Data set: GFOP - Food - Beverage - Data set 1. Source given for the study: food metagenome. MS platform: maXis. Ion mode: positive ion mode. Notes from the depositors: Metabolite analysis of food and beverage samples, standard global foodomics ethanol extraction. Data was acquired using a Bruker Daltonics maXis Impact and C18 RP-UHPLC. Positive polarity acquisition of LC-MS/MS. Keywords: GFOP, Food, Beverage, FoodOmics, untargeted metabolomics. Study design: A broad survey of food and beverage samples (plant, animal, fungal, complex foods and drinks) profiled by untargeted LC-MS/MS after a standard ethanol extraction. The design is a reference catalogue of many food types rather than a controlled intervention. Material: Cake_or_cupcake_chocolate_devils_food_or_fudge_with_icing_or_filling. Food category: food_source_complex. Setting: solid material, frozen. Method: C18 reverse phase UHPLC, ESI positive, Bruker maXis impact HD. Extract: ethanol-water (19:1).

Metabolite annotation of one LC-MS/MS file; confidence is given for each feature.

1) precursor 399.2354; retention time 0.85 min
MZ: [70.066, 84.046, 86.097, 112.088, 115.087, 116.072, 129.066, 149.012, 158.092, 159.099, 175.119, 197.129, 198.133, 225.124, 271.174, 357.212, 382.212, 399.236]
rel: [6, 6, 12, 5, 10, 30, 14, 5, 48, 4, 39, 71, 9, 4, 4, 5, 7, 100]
ion: ["C4H8N+", null, "C5H12N+", null, "C5H11N2O+", "C5H10NO2+", "C5H9N2O2+", null, "C6H12N3O2+", null, "C6H15N4O2+", "C10H17N2O2+", null, "C11H17N2O3+", null, null, null, "precursor"]
Interpretation: Likely formula C17H30N6O5 ([M+H]+, ion C17H31N6O5+). Likely class: Polypeptides.
Ranked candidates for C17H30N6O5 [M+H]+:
CC(C)CC(NC(=O)C1CCC(=O)N1)C(=O)NC(CCCN=C(N)N)C(=O)O: 45%
Pyroglutamylisoleucylarginine, CCC(C)C(NC(=O)C1CCC(=O)N1)C(=O)NC(CCCN=C(N)N)C(=O)O: 12%
other: 43%

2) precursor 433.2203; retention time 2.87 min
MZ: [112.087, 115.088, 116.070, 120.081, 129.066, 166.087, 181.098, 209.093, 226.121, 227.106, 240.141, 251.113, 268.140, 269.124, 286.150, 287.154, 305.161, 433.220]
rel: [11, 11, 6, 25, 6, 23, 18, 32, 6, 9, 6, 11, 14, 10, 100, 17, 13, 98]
ion: ["C5H10N3+", "C5H11N2O+", "C5H10NO2+", "C8H10N+", "C5H9N2O2+", "C9H12NO2+", "C9H13N2O2+", "C10H13N2O3+", null, null, null, "C11H15N4O3+", "C11H18N5O3+", "C11H17N4O4+", "C11H20N5O4+", null, "C15H21N4O3+", "precursor"]
Interpretation: Likely formula C20H28N6O5 ([M+H]+, ion C20H29N6O5+).
Ranked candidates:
N=C(N)NCCCC(NC(=O)C1CCC(=O)N1)C(=O)NC(Cc1ccccc1)C(=O)O as [M+H]+ (in silico): 14%
Glu-Arg-Phe, NC(N)=NCCCC(NC(=O)C(N)CCC(=O)O)C(=O)NC(Cc1ccccc1)C(=O)O as [M+H-H2O]+: 4%
other: 82%

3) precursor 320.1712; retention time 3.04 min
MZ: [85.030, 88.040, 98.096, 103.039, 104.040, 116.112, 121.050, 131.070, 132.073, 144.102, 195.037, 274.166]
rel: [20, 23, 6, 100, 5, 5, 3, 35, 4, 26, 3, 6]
ion: [null, "C3H6NO2+", "C6H12N+", "C4H7O3+", null, null, null, "C6H11O3+", null, "C7H14NO2+", null, "C13H24NO5+"]
Interpretation: Likely formula C14H25NO7 ([M+H]+, ion C14H26NO7+).

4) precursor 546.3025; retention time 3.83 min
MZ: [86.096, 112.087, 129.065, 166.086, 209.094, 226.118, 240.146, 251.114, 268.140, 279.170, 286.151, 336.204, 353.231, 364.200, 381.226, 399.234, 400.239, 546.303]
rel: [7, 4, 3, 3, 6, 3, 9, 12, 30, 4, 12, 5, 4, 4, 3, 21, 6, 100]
ion: ["C5H12N+", "C5H10N3+", null, "C9H12NO2+", "C13H11N3+•", "C10H16N3O3+", "C10H18N5O2+", "C11H15N4O3+", "C11H18N5O3+", "C15H23N2O3+", "C11H20N5O4+", "C16H26N5O3+", "C16H29N6O3+", null, "C17H29N6O4+", "C17H31N6O5+", null, "precursor"]
Interpretation: Likely formula C26H39N7O6 ([M+H]+, ion C26H40N7O6+).
Ranked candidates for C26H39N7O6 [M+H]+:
CC(C)CC(NC(=O)C(CCCNC(=N)N)NC(=O)C1CCC(=O)N1)C(=O)NC(Cc1ccccc1)C(=O)O (in silico): 9%
CCC(C)C(NC(=O)C(CCCNC(=N)N)NC(=O)C1CCC(=O)N1)C(=O)NC(Cc1ccccc1)C(=O)O (in silico): 8%
other: 83%

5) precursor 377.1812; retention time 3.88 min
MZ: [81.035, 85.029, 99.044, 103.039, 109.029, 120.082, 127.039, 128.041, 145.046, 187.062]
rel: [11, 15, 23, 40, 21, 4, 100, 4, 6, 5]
ion: [null, "C4H5O2+", "C5H7O2+", "C4H7O3+", "C6H5O2+", null, "C6H7O3+", null, null, null]
Interpretation: The ion is C17H29O9+.
Ranked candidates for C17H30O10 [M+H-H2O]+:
CCCC(C)OC1OC(COC(=O)CC(C)(O)CC(=O)O)C(O)C(O)C1O: 11%
other: 89%

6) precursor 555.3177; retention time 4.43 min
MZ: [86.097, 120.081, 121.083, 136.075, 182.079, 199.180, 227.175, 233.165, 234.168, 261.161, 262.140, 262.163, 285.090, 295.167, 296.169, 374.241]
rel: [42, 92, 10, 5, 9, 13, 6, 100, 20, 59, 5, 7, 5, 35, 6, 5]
ion: ["C5H12N+", "C8H10N+", null, null, null, null, null, "C14H21N2O+", null, "C15H21N2O2+", "C10H20N3O5+", null, null, "C15H23N2O4+", null, null]
Interpretation: Likely formula C30H42N4O6 ([M+H]+, ion C30H43N4O6+).
Ranked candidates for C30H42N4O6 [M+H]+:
CC(C)CC(NC(=O)C(N)Cc1ccccc1)C(=O)NC(CC(C)C)C(=O)NC(Cc1ccc(O)cc1)C(=O)O (in silico): 7%
CCC(C)C(NC(=O)C(N)Cc1ccccc1)C(=O)NC(CC(C)C)C(=O)NC(Cc1ccc(O)cc1)C(=O)O (in silico): 4%
other: 89%

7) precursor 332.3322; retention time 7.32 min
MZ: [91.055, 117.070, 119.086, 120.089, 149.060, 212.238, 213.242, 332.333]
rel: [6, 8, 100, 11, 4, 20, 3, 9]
ion: ["C7H7+", "C9H9+", "C9H11+", null, null, "C14H30N+", null, "precursor"]
Interpretation: The ion is C23H42N+.

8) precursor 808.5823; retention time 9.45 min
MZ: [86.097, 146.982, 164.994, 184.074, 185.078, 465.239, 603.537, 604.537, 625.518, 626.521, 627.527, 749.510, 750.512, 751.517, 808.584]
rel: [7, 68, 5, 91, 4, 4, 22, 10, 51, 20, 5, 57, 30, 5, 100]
ion: ["C5H12N+", "C2H5NaO4P+", null, null, null, "C23H39NaO6P+", "C39H71O4+", null, null, null, null, "C41H75NaO8P+", null, null, "precursor"]
Interpretation: Best formula C44H84NO8P as [M+Na]+; not identified further.

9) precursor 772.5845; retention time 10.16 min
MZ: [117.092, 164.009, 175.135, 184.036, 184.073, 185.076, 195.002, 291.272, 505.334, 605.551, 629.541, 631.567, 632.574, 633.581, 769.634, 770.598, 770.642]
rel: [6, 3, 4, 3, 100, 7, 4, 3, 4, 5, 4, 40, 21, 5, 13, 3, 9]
ion: ["C6H13O2+", null, null, null, "C5H15NO4P+", null, null, null, null, "C39H73O4+", null, "C41H75O4+", "C37H79NO4P+", null, null, null, null]
Interpretation: The ion is C43H83NO8P+. Likely class: Glycerophospholipids.

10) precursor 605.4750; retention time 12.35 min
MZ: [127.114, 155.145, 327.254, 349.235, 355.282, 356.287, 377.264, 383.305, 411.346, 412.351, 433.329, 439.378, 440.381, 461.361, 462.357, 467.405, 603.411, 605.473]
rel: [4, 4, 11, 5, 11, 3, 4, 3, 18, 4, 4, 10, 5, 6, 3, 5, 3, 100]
ion: [null, null, "C19H35O4+", "C19H34NaO4+", "C19H40NaO4+", null, null, null, null, null, "C25H46NaO4+", null, null, "C27H50NaO4+", null, null, null, "precursor"]
Interpretation: Best ion formula, uncertain: C35H66NaO6+.

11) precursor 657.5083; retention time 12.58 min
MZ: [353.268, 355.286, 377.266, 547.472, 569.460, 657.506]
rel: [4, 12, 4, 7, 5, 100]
ion: [null, "C21H39O4+", "C21H38NaO4+", null, "C37H61O4+", "precursor"]
Interpretation: Likely formula C39H70O6 ([M+Na]+, ion C39H70NaO6+). Likely class: Glycerolipids.
